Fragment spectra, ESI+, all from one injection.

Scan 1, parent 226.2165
55.0547	7	C4H7+
81.0701	12	C6H9+
83.0855	17	C6H11+
90.9767	6
97.1015	11	C7H13+
100.0760	11	C5H10NO+
112.8398	8
121.1010	10	C9H13+
125.0958	13	C8H13O+
162.9588	8
163.1483	17	C12H19+ (loss of C2H9NO)
180.1750	30	C12H22N+ (loss of C2H6O)
194.1315	7
226.2158	100	precursor
Composition C14H28NO+; not identified further. Eluted at 2.2 min.
Possible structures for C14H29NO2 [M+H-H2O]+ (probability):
- 0.16 12-hydroxy-N,N-dimethyldodecanamide, CN(C)C(=O)CCCCCCCCCCCO
- 0.04 ethyl 12-aminododecanoate, CCOC(=O)CCCCCCCCCCCN
- 0.80 something else

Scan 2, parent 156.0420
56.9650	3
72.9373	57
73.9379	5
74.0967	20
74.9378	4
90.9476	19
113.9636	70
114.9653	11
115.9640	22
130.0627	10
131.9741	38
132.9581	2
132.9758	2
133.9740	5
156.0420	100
No annotation. Eluted at 1.3 min.

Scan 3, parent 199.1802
74.0966	100	C4H12N+
100.0755	25	C5H10NO+ (loss of C6H13N)
177.1028	6
199.1806	30	precursor
Ion C11H23N2O+, likely [M+H]+ of C11H22N2O; structure open. Likely class: Organic carbonic acids and derivatives. Eluted at 1.9 min.
Possible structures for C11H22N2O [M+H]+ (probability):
- 0.43 3-cyclohexyl-1,1-diethylurea, CCN(CC)C(=O)NC1CCCCC1
- 0.57 something else

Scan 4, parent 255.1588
57.0703	11	C4H9+
83.0853	4
95.0855	7	C7H11+
107.0853	4
109.1012	21	C8H13+
111.0804	4
125.0960	5	C8H13O+
135.0804	5	C9H11O+
137.0960	9	C9H13O+
139.0753	14	C8H11O2+
149.1326	12	C11H17+
151.1481	13	C11H19+
167.1430	10	C11H19O+ (loss of C3H4O3)
175.1486	3
191.1431	4	C13H19O+ (loss of CH2O2 + H2O)
193.1589	5	C13H21O+ (loss of CH2O3)
195.1379	100	C12H19O2+ (loss of C2H4O2)
196.1415	5
255.1591	5	precursor
Composition C14H23O4+; not identified further. Eluted at 2.3 min.

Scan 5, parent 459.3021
57.0704	21	C4H9+
235.0516	71	C12H12O3P+
236.0531	3
291.1141	79	C16H20O3P+
292.1151	3
347.1772	100	C20H28O3P+
348.1815	13
403.2404	16	C24H36O3P+ (loss of C4H8)
Ion C28H44O3P+, likely [M+H]+ of C28H43O3P; structure open. Likely class: Benzene and substituted derivatives. Eluted at 3.0 min.
Possible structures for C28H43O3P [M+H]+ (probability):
- 0.36 bis(2,4-ditert-butylphenyl) hydrogen phosphite, CC(C)(C)c1ccc(OP(O)Oc2ccc(C(C)(C)C)cc2C(C)(C)C)c(C(C)(C)C)c1
- 0.03 bis(3,5-ditert-butylphenyl) hydrogen phosphite, CC(C)(C)c1cc(OP(O)Oc2cc(C(C)(C)C)cc(C(C)(C)C)c2)cc(C(C)(C)C)c1
- 0.03 bis(3,4-ditert-butylphenyl) hydrogen phosphite, CC(C)(C)c1ccc(OP(O)Oc2ccc(C(C)(C)C)c(C(C)(C)C)c2)cc1C(C)(C)C
- 0.58 something else

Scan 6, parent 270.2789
57.0703	21	C4H9+
71.0859	15	C5H11+
158.1541	36	C9H20NO+
219.7961	4
250.8466	4
270.2785	100	precursor
Ion C17H36NO+, likely [M+H]+ of C17H35NO; structure open. Eluted at 2.8 min.
Possible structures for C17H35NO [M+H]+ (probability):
- 0.15 N,N-bis(2-ethylhexyl)formamide, CCCCC(CC)CN(C=O)CC(CC)CCCC
- 0.06 N,N-dioctylformamide, CCCCCCCCN(C=O)CCCCCCCC
- 0.04 N-octylnonanamide, CCCCCCCCNC(=O)CCCCCCCC
- 0.75 something else

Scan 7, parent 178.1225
58.0658	24	C3H8N+
88.0219	6
91.0542	14	C7H7+ (loss of C4H9NO)
96.8873	4
119.0490	58	C8H7O+ (loss of C3H9N)
155.9754	15
178.1225	100	precursor
Composition C11H16NO+; not identified further. Eluted at 1.7 min.
Possible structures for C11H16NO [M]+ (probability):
- 0.18 (3-formylphenyl)methyl-trimethylazanium, C[N+](C)(C)Cc1cccc(C=O)c1
- 0.18 (2-formylphenyl)methyl-trimethylazanium, C[N+](C)(C)Cc1ccccc1C=O
- 0.16 trimethyl(phenacyl)azanium, C[N+](C)(C)CC(=O)c1ccccc1
- 0.04 (4-formylphenyl)methyl-trimethylazanium, C[N+](C)(C)Cc1ccc(C=O)cc1
- 0.44 something else

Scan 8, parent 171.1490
55.0547	3
72.0446	65	C3H6NO+ (loss of C6H13N)
72.9373	29
83.0855	20	C6H11+ (loss of C3H8N2O)
88.9323	6
89.0709	90	C3H9N2O+ (loss of C6H10)
90.9477	12
99.9480	4
106.9430	4
116.9718	13
129.9586	11
129.9677	3
147.9692	18
171.1491	100	precursor
Ion C9H19N2O+, likely [M+H]+ of C9H18N2O; structure open. Eluted at 3.7 min.
Possible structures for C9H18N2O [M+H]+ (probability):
- 0.31 3-Cyclohexyl-1,1-dimethylurea, CN(C)C(=O)NC1CCCCC1
- 0.69 something else

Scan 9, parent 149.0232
65.0387	3	C5H5+ (loss of C3O3)
68.0499	3
109.0419	2
121.0283	18	C7H5O2+ (loss of CO)
121.0387	3
123.9644	4
124.9679	3
149.0233	100	precursor
Composition C8H5O3+; not identified further. Eluted at 2.9 min.

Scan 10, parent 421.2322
141.0888	2	C6H14NaO2+
146.9818	44	C2H5NaO4P+
203.0442	7	C6H13NaO4P+
221.0549	15	C6H15NaO5P+
321.1435	35	C12H27NaO6P+
322.1461	2
421.2325	100	precursor
Ion C18H39NaO7P+, likely [M+Na]+ of C18H39O7P; structure open. Likely class: Organic phosphoric acids and derivatives. Eluted at 2.6 min.

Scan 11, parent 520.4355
57.0702	17	C4H9+
71.0857	7	C5H11+
96.0956	4
128.9742	3
135.0444	4	C8H7O2+
149.0599	15	C9H9O2+
177.0546	100	C10H9O3+
178.0584	3
205.1219	5	C13H17O2+
233.1167	4	C14H17O3+
Ion C32H58NO4+, likely [M+NH4]+ of C32H54O4; structure open. Eluted at 3.7 min.

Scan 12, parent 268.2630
55.0546	11	C4H7+
57.0704	8	C4H9+
69.0701	37	C5H9+
71.0772	6
71.0858	10	C5H11+
79.0170	6
83.0856	27	C6H11+
90.0776	7
97.1010	16	C7H13+
129.0398	6
144.1182	7
226.2533	14	C15H32N+ (loss of C2H2O)
268.2624	100	precursor
Composition C17H34NO+; not identified further. Eluted at 2.4 min.

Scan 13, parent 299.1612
55.0547	49	C4H7+
57.0704	100	C4H9+ from *CCCC
59.0495	11	C3H7O+
83.0856	40	C6H11+
98.9840	22	H4O4P+
101.0961	70	C6H13O+ from *CCOCCCC
124.9998	9
143.0105	23	C2H8O5P+
199.0728	100	C6H16O5P+ from *OP(=O)(O)OCCOCCCC
258.2433	7
282.2784	32
299.1594	18	precursor
Putatively Bis(2-butoxyethyl) hydrogen phosphate (C12H27O6P, [M+H]+): CCCCOCCOP(=O)(O)OCCOCCCC. Eluted at 2.6 min.

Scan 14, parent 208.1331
58.0657	13	C3H8N+
60.0813	3
84.9597	46
102.9700	12
107.0493	14	C7H7O+
125.9864	16
131.1110	3
143.9972	21
149.0596	100	C9H9O2+ (loss of C3H9N)
184.9696	8
208.1332	54	precursor
Composition C12H18NO2+; not identified further. Eluted at 1.8 min.

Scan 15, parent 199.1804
72.0447	4	C3H6NO+
74.0967	100	C4H12N+
100.0756	33	C5H10NO+ (loss of C6H13N)
115.9641	6
117.9598	11
135.9702	4
158.1541	16	C9H20NO+ (loss of C2H3N)
199.1805	20	precursor
Ion C11H23N2O+, likely [M+H]+ of C11H22N2O; structure open. Likely class: Organic carbonic acids and derivatives. Eluted at 3.0 min.
Possible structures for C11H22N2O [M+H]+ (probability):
- 0.19 3-cyclohexyl-1,1-diethylurea, CCN(CC)C(=O)NC1CCCCC1
- 0.81 something else

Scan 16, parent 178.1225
54.0509	4
56.0827	4
58.0655	28	C3H8N+
88.0217	5
91.0541	18	C7H7+ (loss of C4H9NO)
102.9482	5
119.0487	52	C8H7O+ (loss of C3H9N)
155.9739	6
178.1226	100	precursor
Composition C11H16NO+; not identified further. Eluted at 0.3 min.
Possible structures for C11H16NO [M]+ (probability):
- 0.18 (3-formylphenyl)methyl-trimethylazanium, C[N+](C)(C)Cc1cccc(C=O)c1
- 0.18 (2-formylphenyl)methyl-trimethylazanium, C[N+](C)(C)Cc1ccccc1C=O
- 0.16 trimethyl(phenacyl)azanium, C[N+](C)(C)CC(=O)c1ccccc1
- 0.04 (4-formylphenyl)methyl-trimethylazanium, C[N+](C)(C)Cc1ccc(C=O)cc1
- 0.44 something else

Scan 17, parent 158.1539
57.0703	13	C4H9+
76.9331	4
94.9434	2
102.0913	48	C5H12NO+ (loss of C4H8)
117.9594	10
135.9700	3
158.1539	100	precursor
Ion C9H20NO+, likely [M+H]+ of C9H19NO; structure open. Eluted at 2.3 min.

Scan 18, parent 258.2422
57.0703	9	C4H9+
58.0656	59	C3H8N+
62.0604	10	C2H8NO+
72.0446	11	C3H6NO+
142.1589	5	C9H20N+
195.2204	5
206.9489	5
212.2374	9	C14H30N+ (loss of CH2O2)
230.2475	100	C14H32NO+ (loss of CO)
240.2322	32	C15H30NO+ (loss of H2O)
240.2691	7
258.2434	35	precursor
Ion C15H32NO2+, likely [M+H]+ of C15H31NO2; structure open. Eluted at 2.6 min.
Possible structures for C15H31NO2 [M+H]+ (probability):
- 0.20 CCCCCCCCCCCCN(C=O)CCO (in silico)
- 0.80 something else

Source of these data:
Acquired on: Q Exactive
Study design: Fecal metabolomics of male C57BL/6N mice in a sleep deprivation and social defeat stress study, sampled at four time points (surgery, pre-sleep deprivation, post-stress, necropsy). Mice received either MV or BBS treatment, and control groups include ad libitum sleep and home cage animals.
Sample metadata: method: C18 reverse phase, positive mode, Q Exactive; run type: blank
Project: ONR Primary - Stool
